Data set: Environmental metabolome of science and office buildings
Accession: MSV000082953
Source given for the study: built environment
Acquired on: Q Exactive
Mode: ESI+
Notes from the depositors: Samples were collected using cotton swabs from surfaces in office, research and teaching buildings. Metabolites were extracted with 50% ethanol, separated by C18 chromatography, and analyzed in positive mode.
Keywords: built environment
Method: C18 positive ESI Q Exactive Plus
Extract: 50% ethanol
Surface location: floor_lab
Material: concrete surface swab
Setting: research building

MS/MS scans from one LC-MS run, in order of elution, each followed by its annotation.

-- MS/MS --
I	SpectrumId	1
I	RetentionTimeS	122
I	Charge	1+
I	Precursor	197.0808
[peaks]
> 73.0284 / 40 <C3H5O2+>
> 95.0491 / 5 <C6H7O+>
> 95.0855 / 5 <C7H11+>
> 109.0648 / 6 <C7H9O+ (C3H4O3 lost)>
> 113.9636 / 18
> 125.0596 / 44 <C7H9O2+ (C3H4O2 lost)>
> 131.9741 / 16
> 137.0597 / 8 <C8H9O2+ (C2H4O2 lost)>
> 137.0961 / 7
> 144.9657 / 5
> 151.0388 / 100 <C8H7O3+ (C2H6O lost)>
> 151.0750 / 9 <C9H11O2+ (CH2O2 lost)>
> 151.1114 / 5
> 174.9850 / 47
> 179.0701 / 52 <C10H11O3+ (H2O lost)>
> 179.1058 / 10
> 182.0572 / 16 <C9H10O4+•>
> 197.0805 / 41 <precursor>
Annotation: Likely formula C10H12O4 ([M+H]+, ion C10H13O4+).
Chance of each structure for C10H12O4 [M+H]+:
  beta-Hydroxypropiovanillone, COc1cc(C(=O)CCO)ccc1O 20%
  not listed 80%

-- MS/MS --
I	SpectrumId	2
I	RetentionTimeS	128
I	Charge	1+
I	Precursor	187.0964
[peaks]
> 79.0542 / 8 <C6H7+>
> 81.0699 / 22 <C6H9+>
> 88.0215 / 10
> 95.0855 / 26 <C7H11+ (C2H4O4 lost)>
> 105.0698 / 9 <C8H9+ (CH6O4 lost)>
> 123.0804 / 100 <C8H11O+ (CH2O2 + H2O lost)>
> 123.1165 / 5
> 124.0837 / 4
> 126.0632 / 6
> 127.0751 / 5 <C7H11O2+ (C2H4O2 lost)>
> 141.0910 / 22 <C8H13O2+ (CH2O2 lost)>
> 151.0753 / 44 <C9H11O2+ (2 H2O lost)>
> 153.0548 / 5 <C8H9O3+ (CH6O lost)>
> 154.0579 / 26
> 155.0680 / 5
> 169.0857 / 22 <C9H13O3+ (H2O lost)>
> 181.9506 / 4
> 187.0978 / 18 <precursor>
Annotation: Ion formula C9H15O4+; adduct and structure open.

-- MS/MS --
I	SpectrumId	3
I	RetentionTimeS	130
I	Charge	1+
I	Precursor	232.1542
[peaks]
> 81.0701 / 27 <C6H9+>
> 96.0808 / 25
> 99.0442 / 51 <C5H7O2+>
> 101.0596 / 27 <C5H9O2+>
> 105.0335 / 54 <C7H5O+>
> 107.0853 / 27 <C8H11+>
> 109.0641 / 32 <C7H9O+>
> 131.0857 / 26 <C10H11+>
> 167.9509 / 64
> 172.1332 / 100 <C9H18NO2+ (C2H4O2 lost)>
> 173.0960 / 46
> 174.1277 / 71
> 179.1061 / 42 <C11H15O2+ (2 H2O + NH3 lost)>
> 191.0680 / 39
> 197.1172 / 25 <C11H17O3+ (H2O + NH3 lost)>
> 208.9547 / 46
> 215.9774 / 80
> 232.1536 / 55 <precursor>
Annotation: Ion formula C11H22NO4+; adduct and structure open.

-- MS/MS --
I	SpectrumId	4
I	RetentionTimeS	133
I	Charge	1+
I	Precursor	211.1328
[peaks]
> 71.0491 / 10 <C4H7O+>
> 93.0699 / 9 <C7H9+>
> 95.0491 / 38 <C6H7O+>
> 95.0855 / 7 <C7H11+>
> 99.0440 / 100 <C5H7O2+>
> 105.0335 / 23 <C7H5O+>
> 107.0855 / 5 <C8H11+>
> 109.0648 / 26 <C7H9O+>
> 133.1012 / 12 <C10H13+ (C2H6O3 lost)>
> 135.0803 / 24 <C9H11O+ (C3H8O2 lost)>
> 149.0597 / 48 <C9H9O2+ (C3H10O lost)>
> 151.1117 / 17 <C10H15O+ (C2H4O2 lost)>
> 153.0909 / 24 <C9H13O2+ (C3H6O lost)>
> 169.1222 / 36 <C10H17O2+ (C2H2O lost)>
> 175.1118 / 7 <C12H15O+ (2 H2O lost)>
> 193.0856 / 5
> 193.1223 / 8 <C12H17O2+ (H2O lost)>
> 211.1319 / 13 <precursor>
Annotation: Ion formula C12H19O3+; adduct and structure open.

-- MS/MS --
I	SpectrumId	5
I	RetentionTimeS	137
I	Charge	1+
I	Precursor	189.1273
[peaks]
> 97.1011 / 5 <C7H13+ (C6H4O lost)>
> 107.0854 / 5 <C8H11+ (C5H6O lost)>
> 119.0854 / 6 <C9H11+ (C4H6O lost)>
> 125.0960 / 9 <C8H13O+ (C5H4 lost)>
> 137.9868 / 8
> 138.9861 / 5
> 145.1012 / 15 <C11H13+ (C2H4O lost)>
> 147.1168 / 9 <C11H15+ (C2H2O lost)>
> 148.0184 / 7
> 149.0233 / 19
> 153.0909 / 6
> 156.0932 / 13 <C12H12+•>
> 159.1168 / 9 <C12H15+ (CH2O lost)>
> 165.9817 / 17
> 166.0290 / 18
> 166.9816 / 12
> 171.1166 / 45 <C13H15+ (H2O lost)>
> 189.1274 / 100 <precursor>
Annotation: Ion formula C13H17O+; adduct and structure open.

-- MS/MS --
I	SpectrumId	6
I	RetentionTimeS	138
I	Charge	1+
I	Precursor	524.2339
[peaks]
> 85.0283 / 8 <C4H5O2+>
> 97.0285 / 5 <C5H5O2+>
> 115.0391 / 9 <C5H7O3+>
> 133.0496 / 9 <C5H9O4+>
> 153.0545 / 8 <C8H9O3+>
> 163.0748 / 6 <C10H11O2+>
> 167.0700 / 7 <C9H11O3+>
> 185.0808 / 92 <C9H13O4+>
> 186.0840 / 11
> 194.0575 / 4
> 195.1016 / 100 <C11H15O3+>
> 196.1049 / 7
> 197.0811 / 5 <C10H13O4+>
> 209.0807 / 18 <C11H13O4+>
> 227.0915 / 15 <C11H15O5+>
> 281.1016 / 11 <C14H17O6+>
> 289.0680 / 6
> 290.0693 / 5
Annotation: Likely formula C22H34O13 ([M+NH4]+, ion C22H38NO13+).

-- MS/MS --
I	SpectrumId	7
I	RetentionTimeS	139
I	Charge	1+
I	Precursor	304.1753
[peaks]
> 113.0596 / 100 <C6H9O2+>
> 137.0597 / 4 <C8H9O2+>
Annotation: Ion formula C14H26NO6+; adduct and structure open. Class: Carboxylic acids and derivatives.

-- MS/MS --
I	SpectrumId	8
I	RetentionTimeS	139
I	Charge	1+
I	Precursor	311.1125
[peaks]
> 89.0597 / 17 <C4H9O2+>
> 99.0439 / 11 <C5H7O2+>
> 101.0597 / 68 <C5H9O2+>
> 103.0390 / 18 <C4H7O3+>
> 133.0856 / 10 <C6H13O3+>
> 192.0779 / 9
> 197.0805 / 31 <C10H13O4+>
> 206.0570 / 12 <C11H10O4+•>
> 211.0753 / 100 <C14H11O2+>
> 212.0778 / 8
> 221.0807 / 55 <C12H13O4+ (C3H6O3 lost)>
> 223.0960 / 13 <C12H15O4+ (C3H4O3 lost)>
> 225.0910 / 12
> 236.0677 / 20 <C12H12O5+•>
> 251.0881 / 20
> 253.0851 / 22
> 275.0931 / 9
> 311.1134 / 14 <precursor>
Annotation: Ion formula probably C15H19O7+.

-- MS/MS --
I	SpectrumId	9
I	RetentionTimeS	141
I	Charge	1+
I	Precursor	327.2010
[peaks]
> 89.0596 / 100 <C4H9O2+>
> 133.0858 / 60 <C6H13O3+>
> 177.1120 / 14 <C8H17O4+>
> 327.2056 / 12
Annotation: Ion formula C14H31O8+; adduct and structure open.

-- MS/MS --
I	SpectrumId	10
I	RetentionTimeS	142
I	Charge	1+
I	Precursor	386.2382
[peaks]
> 60.0559 / 15
> 87.0441 / 26 <C4H7O2+>
> 89.0597 / 56 <C4H9O2+>
> 103.0390 / 93 <C4H7O3+>
> 113.0594 / 8 <C6H9O2+>
> 131.0702 / 14 <C6H11O3+>
> 133.0859 / 63 <C6H13O3+>
> 147.0650 / 21 <C6H11O4+>
> 175.0961 / 7 <C8H15O4+>
> 177.1122 / 18 <C8H17O4+>
> 191.0908 / 11 <C8H15O5+>
> 207.1220 / 10 <C9H19O5+>
> 235.1176 / 15
> 254.1493 / 17
> 323.1694 / 12 <C14H27O8+ (C2H9NO lost)>
> 341.1804 / 100 <C14H29O9+ (C2H7N lost)>
> 342.1822 / 7
> 367.2090 / 7
Annotation: Likely formula C16H32O9 ([M+NH4]+, ion C16H36NO9+).
Chance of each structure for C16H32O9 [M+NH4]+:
  CCOC(=O)COCCOCCOCCOCCOCCOCCO 14%
  not listed 86%

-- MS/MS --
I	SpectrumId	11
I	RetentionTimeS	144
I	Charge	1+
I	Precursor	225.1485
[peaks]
> 81.0698 / 12 <C6H9+>
> 85.0284 / 86 <C4H5O2+>
> 95.0490 / 16 <C6H7O+>
> 95.0855 / 14 <C7H11+>
> 99.0441 / 22 <C5H7O2+>
> 109.1011 / 18 <C8H13+>
> 111.0804 / 20 <C7H11O+>
> 119.0856 / 13 <C9H11+>
> 121.1011 / 15 <C9H13+>
> 123.0804 / 17 <C8H11O+>
> 123.1168 / 100 <C9H15+>
> 125.0595 / 14 <C7H9O2+>
> 149.0961 / 23 <C10H13O+ (C3H8O2 lost)>
> 184.9696 / 23
> 189.1272 / 15 <C13H17O+ (2 H2O lost)>
> 207.1017 / 19
> 207.1379 / 66 <C13H19O2+ (H2O lost)>
> 225.1477 / 21 <precursor>
Annotation: Ion formula C13H21O3+; adduct and structure open.

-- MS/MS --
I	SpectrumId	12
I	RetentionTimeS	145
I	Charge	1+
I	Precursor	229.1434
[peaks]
> 71.0492 / 9 <C4H7O+>
> 93.0698 / 8 <C7H9+>
> 95.0491 / 66 <C6H7O+>
> 95.0855 / 10 <C7H11+>
> 99.0440 / 100 <C5H7O2+>
> 109.0647 / 28 <C7H9O+>
> 109.1011 / 6 <C8H13+>
> 111.0803 / 5 <C7H11O+>
> 123.0803 / 5 <C8H11O+>
> 133.1011 / 9 <C10H13+ (C2H8O4 lost)>
> 135.0804 / 16 <C9H11O+ (C3H10O3 lost)>
> 151.1115 / 20 <C10H15O+ (C2H6O3 lost)>
> 153.0908 / 42 <C9H13O2+ (C3H8O2 lost)>
> 165.0909 / 5 <C10H13O2+ (C2H8O2 lost)>
> 169.1222 / 43 <C10H17O2+ (C2H4O2 lost)>
> 175.1115 / 5 <C12H15O+ (3 H2O lost)>
> 193.1225 / 9 <C12H17O2+ (2 H2O lost)>
> 211.1326 / 19 <C12H19O3+ (H2O lost)>
Annotation: Ion formula C12H21O4+; adduct and structure open.
